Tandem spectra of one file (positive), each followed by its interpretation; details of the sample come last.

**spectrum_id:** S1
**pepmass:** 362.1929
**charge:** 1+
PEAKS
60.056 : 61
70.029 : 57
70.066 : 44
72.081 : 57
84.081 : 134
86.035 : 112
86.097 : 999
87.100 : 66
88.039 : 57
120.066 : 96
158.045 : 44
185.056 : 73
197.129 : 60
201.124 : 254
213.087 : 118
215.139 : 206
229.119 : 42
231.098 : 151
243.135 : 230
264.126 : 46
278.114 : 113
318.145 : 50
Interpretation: Ion C15H28N3O7+, likely [M+H]+ of C15H27N3O7; structure open. Likely class: Polypeptides. Retention 0.6 min.
Ranked candidates for C15H27N3O7 [M+H]+: Leu-Glu-Thr, CC(C)CC(N)C(=O)NC(CCC(=O)O)C(=O)NC(C(=O)O)C(C)O: 0.12; Ile-Glu-Thr, CCC(C)C(N)C(=O)NC(CCC(=O)O)C(=O)NC(C(=O)O)C(C)O: 0.07; not listed: 0.81
Annotated peaks: 70.029 C3H4NO+; 70.066 C4H8N+; 72.081 C4H10N+; 84.081 C5H10N+; 86.097 C5H12N+; 88.039 C3H6NO2+; 120.066 C4H10NO3+; 158.045 C6H8NO4+; 185.056 C7H9N2O4+; 197.129 C10H17N2O2+; 201.124 C9H17N2O3+; 213.087 C9H13N2O4+; 215.139 C10H19N2O3+; 229.119 C10H17N2O4+; 231.098 C9H15N2O5+; 243.135 C11H19N2O4+; 278.114 C13H16N3O4+ loss of C2H12O3

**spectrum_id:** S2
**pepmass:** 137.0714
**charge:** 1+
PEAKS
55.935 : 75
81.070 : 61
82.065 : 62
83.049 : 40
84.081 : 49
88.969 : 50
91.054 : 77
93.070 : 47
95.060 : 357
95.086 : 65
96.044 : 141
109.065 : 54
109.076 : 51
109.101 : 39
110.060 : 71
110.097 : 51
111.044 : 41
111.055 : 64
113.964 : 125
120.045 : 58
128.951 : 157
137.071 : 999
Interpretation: Ion formula C7H9N2O+; adduct and structure open. Retention 0.7 min.
Annotated peaks: 81.070 C6H9+ loss of CN2O; 82.065 C5H8N+ loss of C2HNO; 83.049 C5H7O+ loss of C2H2N2; 95.060 C5H7N2+ loss of C2H2O; 96.044 C5H6NO+ loss of C2H3N; 109.076 C6H9N2+ loss of CO; 110.060 C6H8NO+ loss of HCN; 111.055 C5H7N2O+ loss of C2H2; 120.045 C7H6NO+ loss of NH3; 137.071 precursor

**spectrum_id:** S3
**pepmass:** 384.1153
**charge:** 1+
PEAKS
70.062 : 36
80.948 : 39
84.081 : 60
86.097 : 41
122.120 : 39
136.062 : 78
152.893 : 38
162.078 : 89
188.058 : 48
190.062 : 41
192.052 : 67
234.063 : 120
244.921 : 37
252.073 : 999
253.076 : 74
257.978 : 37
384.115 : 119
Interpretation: Level 2: S-N6-succinyladenosine | C14H17N5O8 | [M+H]+ | c12ncn(C3OC(CO)C(O)C3O)c1ncnc2NC(CC(=O)O)C(=O)O Isomers are not excluded. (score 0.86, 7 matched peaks). Retention 0.9 min.
Annotated peaks: 136.062 C5H6N5+ protonated adenine; 162.078 C7H8N5+; 188.058 C8H6N5O+; 192.052 C7H6N5O2+; 234.063 C9H8N5O3+; 252.073 C9H10N5O4+ (*n1cnc2c(NC(CC(=O)O)C(=O)O)ncnc21); 384.115 precursor

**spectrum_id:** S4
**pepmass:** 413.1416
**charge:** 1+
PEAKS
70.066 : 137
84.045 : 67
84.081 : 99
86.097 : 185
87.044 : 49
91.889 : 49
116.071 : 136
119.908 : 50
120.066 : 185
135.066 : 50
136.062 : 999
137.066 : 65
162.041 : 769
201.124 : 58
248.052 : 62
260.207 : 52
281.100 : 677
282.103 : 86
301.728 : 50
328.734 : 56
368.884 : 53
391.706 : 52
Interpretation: Level 3: C15H20N6O8 | [M+H]+ | N6-Threonylcarbamoyladenosine or isomer | CC(O)C(NC(=O)Nc1ncnc2c1ncn2C1OC(CO)C(O)C1O)C(=O)O. Compound class: Nucleosides, nucleotides, and analogues / Purine nucleosides. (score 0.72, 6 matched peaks). Retention 2.1 min.
Annotated peaks: 120.066 C4H10NO3+; 136.062 C5H6N5+; 162.041 C6H4N5O+; 281.100 C10H13N6O4+

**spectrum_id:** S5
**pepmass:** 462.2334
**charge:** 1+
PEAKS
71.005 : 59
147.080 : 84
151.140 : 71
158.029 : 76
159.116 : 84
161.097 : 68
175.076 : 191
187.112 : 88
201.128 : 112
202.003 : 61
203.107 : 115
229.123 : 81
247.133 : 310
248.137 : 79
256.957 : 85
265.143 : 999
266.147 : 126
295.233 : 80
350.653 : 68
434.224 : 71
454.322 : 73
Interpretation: Ion C21H36NO10+, likely [M+NH4]+ of C21H32O10; structure open. Likely class: Prenol lipids. Retention 1.8 min.
Ranked candidates for C21H32O10 [M+NH4]+: dihydrophaseic acid 4-O-glucoside, CC(C=CC1(O)C2(C)COC1(C)CC(OC1OC(CO)C(O)C(O)C1O)C2)=CC(=O)O: 0.42; CC1C2(OC3OC(CO)C(O)C(O)C3O)CC34CC(=O)OC3(CC(O)C4C)C1(C)CO2: 0.11; not listed: 0.47
Annotated peaks: 147.080 C10H11O+; 159.116 C12H15+; 161.097 C11H13O+; 175.076 C11H11O2+; 187.112 C13H15O+; 201.128 C14H17O+; 203.107 C13H15O2+; 229.123 C15H17O2+; 247.133 C15H19O3+; 265.143 C15H21O4+

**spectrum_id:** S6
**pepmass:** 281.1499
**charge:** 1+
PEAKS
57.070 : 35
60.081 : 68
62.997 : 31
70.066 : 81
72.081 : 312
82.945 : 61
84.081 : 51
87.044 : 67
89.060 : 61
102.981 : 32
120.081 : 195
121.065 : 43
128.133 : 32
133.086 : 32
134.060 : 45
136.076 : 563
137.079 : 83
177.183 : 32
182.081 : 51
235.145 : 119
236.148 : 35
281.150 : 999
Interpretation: Ion C14H21N2O4+, likely [M+H]+ of C14H20N2O4; structure open. Likely class: Carboxylic acids and derivatives. Retention 0.6 min.
Ranked candidates for C14H20N2O4 [M+H]+: Val-Tyr, CC(C)C(N)C(=O)NC(Cc1ccc(O)cc1)C(=O)O: 0.17; Tyrosyl-Valine, CC(C)C(NC(=O)C(N)Cc1ccc(O)cc1)C(=O)O: 0.04; not listed: 0.79
Annotated peaks: 57.070 C4H9+; 60.081 C3H10N+; 70.066 C4H8N+; 72.081 C4H10N+; 84.081 C5H10N+; 87.044 C4H7O2+; 120.081 C8H10N+; 121.065 C8H9O+; 134.060 C8H8NO+; 136.076 C8H10NO+; 182.081 C9H12NO3+ loss of C5H9NO; 235.145 C13H19N2O2+ loss of CH2O2; 281.150 precursor

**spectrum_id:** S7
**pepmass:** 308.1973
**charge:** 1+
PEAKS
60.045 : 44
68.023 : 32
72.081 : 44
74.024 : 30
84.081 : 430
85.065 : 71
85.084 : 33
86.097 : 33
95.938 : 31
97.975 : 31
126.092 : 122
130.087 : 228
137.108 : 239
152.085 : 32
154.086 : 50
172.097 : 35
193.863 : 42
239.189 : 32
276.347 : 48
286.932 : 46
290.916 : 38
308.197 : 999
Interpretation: Ion formula C16H26N3O3+; adduct and structure open. Retention 0.7 min.
Ranked candidates for C16H25N3O3 [M+H]+: CC(=O)NC(CCCCn1c(C)nc2c1CCCC2)C(=O)O (in silico): 0.09; CC(=O)NC(CCCCn1ccnc1C1CCCC1)C(=O)O (in silico): 0.04; not listed: 0.87
Annotated peaks: 60.045 C2H6NO+; 72.081 C4H10N+; 74.024 C2H4NO2+; 84.081 C5H10N+; 85.065 C5H9O+; 86.097 C5H12N+; 126.092 C7H12NO+; 130.087 C6H12NO2+; 137.108 C8H13N2+; 154.086 C8H12NO2+; 172.097 C8H14NO3+; 308.197 precursor

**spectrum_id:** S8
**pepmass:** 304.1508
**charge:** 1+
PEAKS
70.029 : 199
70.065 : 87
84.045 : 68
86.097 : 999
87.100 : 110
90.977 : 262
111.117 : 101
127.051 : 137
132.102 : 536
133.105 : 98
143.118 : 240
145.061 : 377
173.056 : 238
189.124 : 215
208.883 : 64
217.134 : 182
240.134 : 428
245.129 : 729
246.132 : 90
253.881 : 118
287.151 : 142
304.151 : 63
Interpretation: Ion C12H22N3O6+, likely [M+H]+ of C12H21N3O6; structure open. Likely class: Polypeptides. Retention 0.9 min.
Ranked candidates for C12H21N3O6 [M+H]+: Asp-Gly-Leu, CC(C)CC(NC(=O)CNC(=O)C(N)CC(=O)O)C(=O)O: 0.14; Asp-Gly-Ile, CCC(C)C(NC(=O)CNC(=O)C(N)CC(=O)O)C(=O)O: 0.08; not listed: 0.78
Annotated peaks: 70.029 C3H4NO+; 70.065 C4H8N+; 84.045 C4H6NO+; 86.097 C5H12N+; 111.117 C8H15+; 127.051 C5H7N2O2+; 132.102 C6H14NO2+; 143.118 C7H15N2O+; 145.061 C5H9N2O3+; 173.056 C6H9N2O4+; 189.124 C8H17N2O3+; 240.134 C11H18N3O3+ loss of CH2O2 + H2O; 304.151 precursor

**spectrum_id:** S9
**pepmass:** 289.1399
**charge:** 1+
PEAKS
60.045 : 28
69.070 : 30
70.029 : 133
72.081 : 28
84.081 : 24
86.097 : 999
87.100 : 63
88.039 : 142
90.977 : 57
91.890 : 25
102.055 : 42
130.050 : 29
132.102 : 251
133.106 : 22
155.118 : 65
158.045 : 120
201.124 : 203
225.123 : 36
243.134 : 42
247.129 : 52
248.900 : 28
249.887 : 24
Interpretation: Ion C12H21N2O6+, likely [M+H]+ of C12H20N2O6; structure open. Likely class: Carboxylic acids and derivatives. Retention 2.1 min.
Annotated peaks: 70.029 C3H4NO+; 86.097 C5H12N+; 88.039 C3H6NO2+; 102.055 C4H8NO2+; 132.102 C6H14NO2+; 155.118 C8H15N2O+; 158.045 C6H8NO4+; 201.124 C9H17N2O3+ loss of C3H4O3; 243.134 C11H19N2O4+ loss of CH2O2; 247.129 C10H19N2O5+ loss of C2H2O

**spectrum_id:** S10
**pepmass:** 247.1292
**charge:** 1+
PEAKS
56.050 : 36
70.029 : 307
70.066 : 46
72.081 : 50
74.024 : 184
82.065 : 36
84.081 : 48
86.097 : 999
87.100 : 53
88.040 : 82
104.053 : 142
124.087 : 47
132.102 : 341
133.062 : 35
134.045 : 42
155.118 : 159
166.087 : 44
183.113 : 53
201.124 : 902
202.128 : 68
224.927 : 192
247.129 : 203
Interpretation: Ion C10H19N2O5+, likely [M+H]+ of C10H18N2O5; structure open. Retention 0.6 min.
Ranked candidates for C10H18N2O5 [M+H]+: beta-Aspartylleucine, CC(C)CC(NC(=O)CC(N)C(=O)O)C(=O)O: 0.43; Asp-Ile, CCC(C)C(NC(=O)C(N)CC(=O)O)C(=O)O: 0.03; not listed: 0.54
Annotated peaks: 70.029 C3H4NO+; 70.066 C4H8N+; 72.081 C4H10N+; 74.024 C2H4NO2+; 84.081 C5H10N+; 86.097 C5H12N+; 88.040 C3H6NO2+; 132.102 C6H14NO2+; 134.045 C4H8NO4+; 155.118 C8H15N2O+ loss of C2H4O4; 166.087 C9H12NO2+ loss of CH7NO3; 183.113 C9H15N2O2+ loss of CH2O2 + H2O; 201.124 C9H17N2O3+ loss of CH2O2; 247.129 precursor

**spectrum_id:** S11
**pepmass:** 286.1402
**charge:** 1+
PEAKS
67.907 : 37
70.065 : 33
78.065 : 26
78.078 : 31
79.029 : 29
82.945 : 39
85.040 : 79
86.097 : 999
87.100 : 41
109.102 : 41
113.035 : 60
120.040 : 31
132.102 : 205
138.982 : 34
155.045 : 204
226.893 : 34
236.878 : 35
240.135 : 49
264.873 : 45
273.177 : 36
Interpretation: Ion C12H20N3O5+, likely [M+H]+ of C12H19N3O5; structure open. Retention 1.5 min.
Ranked candidates for C12H19N3O5 [M+H]+: CC(C)CC(NC(=O)CCC1NC(=O)NC1=O)C(=O)O: 0.26; not listed: 0.74
Annotated peaks: 85.040 C3H5N2O+; 86.097 C5H12N+; 109.102 C8H13+; 113.035 C4H5N2O2+; 132.102 C6H14NO2+; 155.045 C6H7N2O3+; 240.135 C11H18N3O3+ loss of CH2O2

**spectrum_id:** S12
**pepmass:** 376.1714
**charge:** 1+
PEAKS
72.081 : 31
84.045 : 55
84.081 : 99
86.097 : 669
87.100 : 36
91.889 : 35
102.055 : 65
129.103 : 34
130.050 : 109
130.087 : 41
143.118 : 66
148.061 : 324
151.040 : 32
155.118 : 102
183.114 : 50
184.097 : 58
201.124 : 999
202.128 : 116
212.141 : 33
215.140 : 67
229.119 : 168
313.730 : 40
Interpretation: Ion C15H26N3O8+, likely [M+H]+ of C15H25N3O8; structure open. Retention 0.6 min.
Ranked candidates for C15H25N3O8 [M+H]+: Asp-Ile-Glu, CCC(C)C(NC(=O)C(N)CC(=O)O)C(=O)NC(CCC(=O)O)C(=O)O: 0.07; Asp-Leu-Glu, CC(C)CC(NC(=O)C(N)CC(=O)O)C(=O)NC(CCC(=O)O)C(=O)O: 0.05; not listed: 0.88
Annotated peaks: 84.045 C4H6NO+; 84.081 C5H10N+; 86.097 C5H12N+; 102.055 C4H8NO2+; 130.050 C5H8NO3+; 130.087 C6H12NO2+; 143.118 C7H15N2O+; 148.061 C5H10NO4+; 155.118 C8H15N2O+; 183.114 C9H15N2O2+; 184.097 C9H14NO3+; 201.124 C9H17N2O3+; 215.140 C10H19N2O3+; 229.119 C10H17N2O4+

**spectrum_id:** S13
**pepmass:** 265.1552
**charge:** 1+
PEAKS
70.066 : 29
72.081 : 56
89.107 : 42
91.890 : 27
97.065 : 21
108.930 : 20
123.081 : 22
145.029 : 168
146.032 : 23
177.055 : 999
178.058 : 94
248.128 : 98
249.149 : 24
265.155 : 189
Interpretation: Tentative: Feruloylputrescine (C14H20N2O3, [M+H]+), COc1cc(C=CC(=O)NCCCCN)ccc1O, or a close isomer. Compound class: Phenylpropanoids and polyketides > Cinnamic acids and derivatives. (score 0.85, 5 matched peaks). Retention 2.0 min.
Annotated peaks: 72.081 C4H10N+; 89.107 C4H13N2+; 145.029 C9H5O2+; 177.055 C10H9O3+ loss of C4H12N2; 248.128 C14H18NO3+ loss of NH3; 265.155 precursor

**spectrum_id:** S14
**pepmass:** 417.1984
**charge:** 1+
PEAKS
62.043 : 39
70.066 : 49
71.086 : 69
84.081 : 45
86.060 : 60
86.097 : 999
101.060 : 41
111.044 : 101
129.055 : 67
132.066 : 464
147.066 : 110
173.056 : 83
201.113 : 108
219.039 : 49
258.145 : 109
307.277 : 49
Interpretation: Ion C17H29N4O8+, likely [M+H]+ of C17H28N4O8; structure open. Likely class: Carboxylic acids and derivatives. Retention 1.0 min.
Ranked candidates for C17H28N4O8 [M+H]+: CCC(C)C(NC(=O)C(CC(=O)O)NC(=O)CN)C(=O)N1CC(O)CC1C(=O)O (in silico): 0.15; CC(C)CC(NC(=O)C(CC(=O)O)NC(=O)CN)C(=O)N1CC(O)CC1C(=O)O (in silico): 0.04; not listed: 0.81
Annotated peaks: 70.066 C4H8N+; 71.086 C5H11+; 84.081 C5H10N+; 86.060 C4H8NO+; 86.097 C5H12N+; 101.060 C5H9O2+; 111.044 C6H7O2+; 129.055 C6H9O3+; 132.066 C5H10NO3+; 147.066 C6H11O4+; 173.056 C6H9N2O4+; 258.145 C11H20N3O4+

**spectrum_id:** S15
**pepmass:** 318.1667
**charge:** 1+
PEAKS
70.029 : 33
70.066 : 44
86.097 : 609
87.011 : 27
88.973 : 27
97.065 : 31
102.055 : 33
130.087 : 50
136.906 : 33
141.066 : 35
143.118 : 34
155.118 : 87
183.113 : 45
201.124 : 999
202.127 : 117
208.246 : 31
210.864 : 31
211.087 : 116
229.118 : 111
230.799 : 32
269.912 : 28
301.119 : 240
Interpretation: Ion C13H24N3O6+, likely [M+H]+ of C13H23N3O6; structure open. Retention 0.7 min.
Ranked candidates for C13H23N3O6 [M+H]+: Asp-Ile-Ala, CCC(C)C(NC(=O)C(N)CC(=O)O)C(=O)NC(C)C(=O)O: 0.16; Leu-Asp-Ala, CC(C)CC(N)C(=O)NC(CC(=O)O)C(=O)NC(C)C(=O)O: 0.09; Asp-Leu-Ala, CC(C)CC(NC(=O)C(N)CC(=O)O)C(=O)NC(C)C(=O)O: 0.07; Ile-Asp-Ala, CCC(C)C(N)C(=O)NC(CC(=O)O)C(=O)NC(C)C(=O)O: 0.04; not listed: 0.64
Annotated peaks: 70.066 C4H8N+; 86.097 C5H12N+; 130.087 C6H12NO2+; 155.118 C8H15N2O+; 183.113 C9H15N2O2+; 201.124 C9H17N2O3+; 229.118 C10H17N2O4+ loss of C3H7NO2

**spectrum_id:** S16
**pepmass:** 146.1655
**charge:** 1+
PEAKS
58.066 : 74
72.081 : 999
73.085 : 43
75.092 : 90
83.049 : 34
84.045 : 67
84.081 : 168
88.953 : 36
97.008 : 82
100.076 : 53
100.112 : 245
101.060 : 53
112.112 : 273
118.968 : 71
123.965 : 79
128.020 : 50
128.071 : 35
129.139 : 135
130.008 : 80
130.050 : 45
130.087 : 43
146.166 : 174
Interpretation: Best structure, with high confidence: spermidine, NCCCCNCCCN (C7H19N3, [M+H]+). Likely class: Organonitrogen compounds. Retention 0.9 min.
Ranked candidates for C7H19N3 [M+H]+: spermidine, NCCCCNCCCN: 0.93; not listed: 0.07
Annotated peaks: 58.066 C3H8N+ loss of C4H12N2; 72.081 C4H10N+ (*CCCCN); 75.092 C3H11N2+ loss of C4H9N; 100.112 C6H14N+ loss of CH6N2; 129.139 C7H17N2+ loss of NH3; 146.166 precursor

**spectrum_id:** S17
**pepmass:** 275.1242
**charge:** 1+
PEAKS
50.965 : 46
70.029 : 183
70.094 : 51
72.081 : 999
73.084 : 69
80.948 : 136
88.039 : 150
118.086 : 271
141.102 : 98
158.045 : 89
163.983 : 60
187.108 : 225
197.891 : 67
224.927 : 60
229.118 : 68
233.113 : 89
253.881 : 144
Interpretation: Ion C11H19N2O6+, likely [M+H]+ of C11H18N2O6; structure open. Likely class: Carboxylic acids and derivatives. Retention 0.8 min.
Annotated peaks: 70.029 C3H4NO+; 72.081 C4H10N+; 88.039 C3H6NO2+; 118.086 C5H12NO2+; 141.102 C7H13N2O+; 158.045 C6H8NO4+; 187.108 C8H15N2O3+ loss of C3H4O3; 229.118 C10H17N2O4+ loss of CH2O2; 233.113 C9H17N2O5+ loss of C2H2O

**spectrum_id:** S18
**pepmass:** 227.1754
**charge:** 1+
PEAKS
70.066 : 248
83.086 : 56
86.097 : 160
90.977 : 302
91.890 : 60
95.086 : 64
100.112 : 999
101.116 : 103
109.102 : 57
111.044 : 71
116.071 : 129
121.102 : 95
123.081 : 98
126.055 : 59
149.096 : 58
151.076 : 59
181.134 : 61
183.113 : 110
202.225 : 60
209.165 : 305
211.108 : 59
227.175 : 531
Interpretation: Ion C12H23N2O2+, likely [M+H]+ of C12H22N2O2; structure open. Retention 0.9 min.
Ranked candidates for C12H22N2O2 [M+H]+: 1,8-diazacyclotetradecane-2,7-dione, O=C1CCCCC(=O)NCCCCCCN1: 0.09; 3-(2-methylbutyl)-6-propan-2-ylpiperazine-2,5-dione, CCC(C)CC1NC(=O)C(C(C)C)NC1=O: 0.06; 6-butan-2-yl-1-methyl-3-propan-2-ylpiperazine-2,5-dione, CCC(C)C1C(=O)NC(C(C)C)C(=O)N1C: 0.05; 3-pentyl-6-propan-2-ylpiperazine-2,5-dione, CCCCCC1NC(=O)C(C(C)C)NC1=O: 0.04; not listed: 0.76
Annotated peaks: 70.066 C4H8N+; 83.086 C6H11+; 86.097 C5H12N+; 95.086 C7H11+; 100.112 C6H14N+; 109.102 C8H13+; 111.044 C6H7O2+; 116.071 C5H10NO2+; 121.102 C9H13+; 123.081 C8H11O+; 126.055 C6H8NO2+; 149.096 C10H13O+ loss of C2H10N2O; 181.134 C10H17N2O+ loss of C2H6O; 183.113 C9H15N2O2+ loss of C3H8; 209.165 C12H21N2O+ loss of H2O; 227.175 precursor

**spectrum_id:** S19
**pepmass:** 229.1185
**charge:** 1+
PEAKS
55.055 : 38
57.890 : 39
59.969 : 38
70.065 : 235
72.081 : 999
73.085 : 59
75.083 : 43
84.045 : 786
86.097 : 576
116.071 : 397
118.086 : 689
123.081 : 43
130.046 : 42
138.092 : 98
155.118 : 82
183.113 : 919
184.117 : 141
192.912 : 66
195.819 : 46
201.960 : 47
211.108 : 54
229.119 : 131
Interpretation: Ion formula C10H17N2O4+; adduct and structure open. Likely class: Carboxylic acids and derivatives. Retention 0.9 min.
Ranked candidates for C10H16N2O4 [M+H]+: Pyroglutamylvaline, CC(C)C(NC(=O)C1CCC(=O)N1)C(=O)O: 0.29; 3-(3,6-dioxo-5-propan-2-ylpiperazin-2-yl)propanoic acid, CC(C)C1NC(=O)C(CCC(=O)O)NC1=O: 0.07; not listed: 0.64
Annotated peaks: 70.065 C4H8N+; 72.081 C4H10N+; 84.045 C4H6NO+; 86.097 C5H12N+; 116.071 C5H10NO2+; 118.086 C5H12NO2+; 123.081 C8H11O+; 138.092 C8H12NO+ loss of C2H5NO3; 155.118 C8H15N2O+ loss of C2H2O3; 183.113 C9H15N2O2+ loss of CH2O2; 211.108 C10H15N2O3+ loss of H2O; 229.119 precursor

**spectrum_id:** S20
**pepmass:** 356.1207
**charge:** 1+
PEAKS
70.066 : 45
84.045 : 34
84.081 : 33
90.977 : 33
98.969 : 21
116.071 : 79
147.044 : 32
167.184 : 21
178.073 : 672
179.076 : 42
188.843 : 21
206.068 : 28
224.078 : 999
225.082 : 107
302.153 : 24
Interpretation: Ion C13H18N5O7+, likely [M+H]+ of C13H17N5O7; structure open. Retention 0.7 min.
Ranked candidates for C13H17N5O7 [M+H]+: CC(Nc1nc(O)c2ncn(C3OC(CO)C(O)C3O)c2n1)C(=O)O: 0.39; CC(C(=O)O)C12N=CN(C3OC(CO)C(O)C3O)C1=NC(=N)NC2=O: 0.04; not listed: 0.57
Annotated peaks: 70.066 C4H8N+; 116.071 C5H10NO2+; 178.073 C7H8N5O+; 224.078 C8H10N5O3+

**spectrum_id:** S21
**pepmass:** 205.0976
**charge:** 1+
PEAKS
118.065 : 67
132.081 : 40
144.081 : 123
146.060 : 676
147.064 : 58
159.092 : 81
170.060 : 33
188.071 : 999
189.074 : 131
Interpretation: [M+H]+ of Tryptophan (C11H12N2O2); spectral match. NC(Cc1c[nH]c2ccccc12)C(=O)O Alternative with the same formula: O=C(O)CNCc1c[nH]c2ccccc12. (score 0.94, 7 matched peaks). Retention 1.1 min.
Annotated peaks: 118.065 C8H8N+ loss of C3H5NO2; 132.081 C9H10N+ loss of C2H3NO2; 144.081 C10H10N+ loss of CH3NO2; 146.060 C9H8NO+ loss of C2H5NO; 159.092 C10H11N2+ loss of CH2O2; 170.060 C11H8NO+ loss of H2O + NH3; 188.071 C11H10NO2+ loss of NH3

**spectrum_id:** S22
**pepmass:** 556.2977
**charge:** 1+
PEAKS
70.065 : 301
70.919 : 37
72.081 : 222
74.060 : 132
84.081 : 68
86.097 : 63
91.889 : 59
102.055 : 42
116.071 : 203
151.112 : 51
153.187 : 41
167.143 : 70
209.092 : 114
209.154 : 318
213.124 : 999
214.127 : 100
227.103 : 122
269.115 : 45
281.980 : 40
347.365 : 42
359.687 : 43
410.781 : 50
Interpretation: Ion C25H42N5O9+, likely [M+H]+ of C25H41N5O9; structure open. Likely class: Polypeptides. Retention 2.2 min.
Ranked candidates for C25H41N5O9 [M+H]+: CC(=O)NC(C(=O)NC(C(=O)NC(C(=O)N1CCCC1C(=O)N1CCCC1C(=O)O)C(C)C)C(C)O)C(C)O (in silico): 0.20; not listed: 0.80
Annotated peaks: 70.065 C4H8N+; 72.081 C4H10N+; 74.060 C3H8NO+; 84.081 C5H10N+; 86.097 C5H12N+; 102.055 C4H8NO2+; 116.071 C5H10NO2+; 151.112 C10H15O+; 167.143 C11H19O+; 209.092 C10H13N2O3+; 209.154 C13H21O2+; 213.124 C10H17N2O3+; 227.103 C10H15N2O4+; 269.115 C12H17N2O5+

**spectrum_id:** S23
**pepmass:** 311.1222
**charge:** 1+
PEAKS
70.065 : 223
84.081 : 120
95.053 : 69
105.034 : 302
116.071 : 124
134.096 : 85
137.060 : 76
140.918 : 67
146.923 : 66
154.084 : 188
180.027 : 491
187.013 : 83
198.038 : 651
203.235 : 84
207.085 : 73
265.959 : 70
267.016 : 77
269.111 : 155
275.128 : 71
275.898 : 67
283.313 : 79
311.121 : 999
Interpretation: Ion C12H20N2NaO6+, likely [M+Na]+ of C12H20N2O6; structure open. Likely class: Carboxylic acids and derivatives. Retention 2.2 min.
Annotated peaks: 70.065 C4H8N+; 84.081 C5H10N+; 105.034 C7H5O+; 116.071 C5H10NO2+; 134.096 C9H12N+; 137.060 C8H9O2+; 154.084 C6H13NNaO2+; 180.027 C6H7NNaO4+; 198.038 C6H9NNaO5+; 269.111 C10H18N2NaO5+ loss of C2H2O; 311.121 precursor

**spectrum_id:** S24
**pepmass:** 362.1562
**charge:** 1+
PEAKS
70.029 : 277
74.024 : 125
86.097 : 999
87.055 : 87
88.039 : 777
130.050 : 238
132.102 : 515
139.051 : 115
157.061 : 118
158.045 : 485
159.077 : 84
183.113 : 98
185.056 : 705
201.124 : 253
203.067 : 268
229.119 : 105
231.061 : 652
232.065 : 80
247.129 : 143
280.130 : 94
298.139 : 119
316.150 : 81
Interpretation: Ion C14H24N3O8+, likely [M+H]+ of C14H23N3O8; structure open. Retention 0.9 min.
Ranked candidates for C14H23N3O8 [M+H]+: Asp-Asp-Ile, CCC(C)C(NC(=O)C(CC(=O)O)NC(=O)C(N)CC(=O)O)C(=O)O: 0.12; Asp-Asp-Leu, CC(C)CC(NC(=O)C(CC(=O)O)NC(=O)C(N)CC(=O)O)C(=O)O: 0.11; not listed: 0.77
Annotated peaks: 70.029 C3H4NO+; 74.024 C2H4NO2+; 86.097 C5H12N+; 87.055 C3H7N2O+; 88.039 C3H6NO2+; 130.050 C5H8NO3+; 132.102 C6H14NO2+; 139.051 C6H7N2O2+; 157.061 C6H9N2O3+; 158.045 C6H8NO4+; 159.077 C6H11N2O3+; 183.113 C9H15N2O2+; 185.056 C7H9N2O4+; 201.124 C9H17N2O3+; 203.067 C7H11N2O5+; 229.119 C10H17N2O4+; 231.061 C8H11N2O6+; 247.129 C10H19N2O5+; 280.130 C13H18N3O4+ loss of CH6O4; 298.139 C13H20N3O5+ loss of CH2O2 + H2O; 316.150 C13H22N3O6+ loss of CH2O2

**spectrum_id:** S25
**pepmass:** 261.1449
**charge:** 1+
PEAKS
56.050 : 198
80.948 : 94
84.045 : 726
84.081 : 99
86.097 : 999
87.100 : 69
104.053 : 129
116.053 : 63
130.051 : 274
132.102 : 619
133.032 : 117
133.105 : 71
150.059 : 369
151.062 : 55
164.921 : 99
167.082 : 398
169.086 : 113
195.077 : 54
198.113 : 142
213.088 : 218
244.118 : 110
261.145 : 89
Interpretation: [M+H]+ of C11H20N2O5. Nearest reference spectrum gamma-Glutamylleucine, CC(C)CC(N=C(O)CCC(N)C(=O)O)C(=O)O; the fit is partial, so an isomer is as likely. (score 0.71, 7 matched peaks). Retention 1.1 min.
Annotated peaks: 56.050 C3H6N+; 84.045 C4H6NO+; 86.097 C5H12N+; 130.051 C5H8NO3+; 132.102 C6H14NO2+; 198.113 C10H16NO3+ loss of CH5NO2; 244.118 C11H18NO5+ loss of NH3; 261.145 precursor

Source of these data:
Organism: Mus musculus
Acquired on: Q Exactive
This injection: material: feces; treatment: mono-colonized with Parabacteroides merdae
Title: Mono-Colonized GF Reporter Mice
Accession: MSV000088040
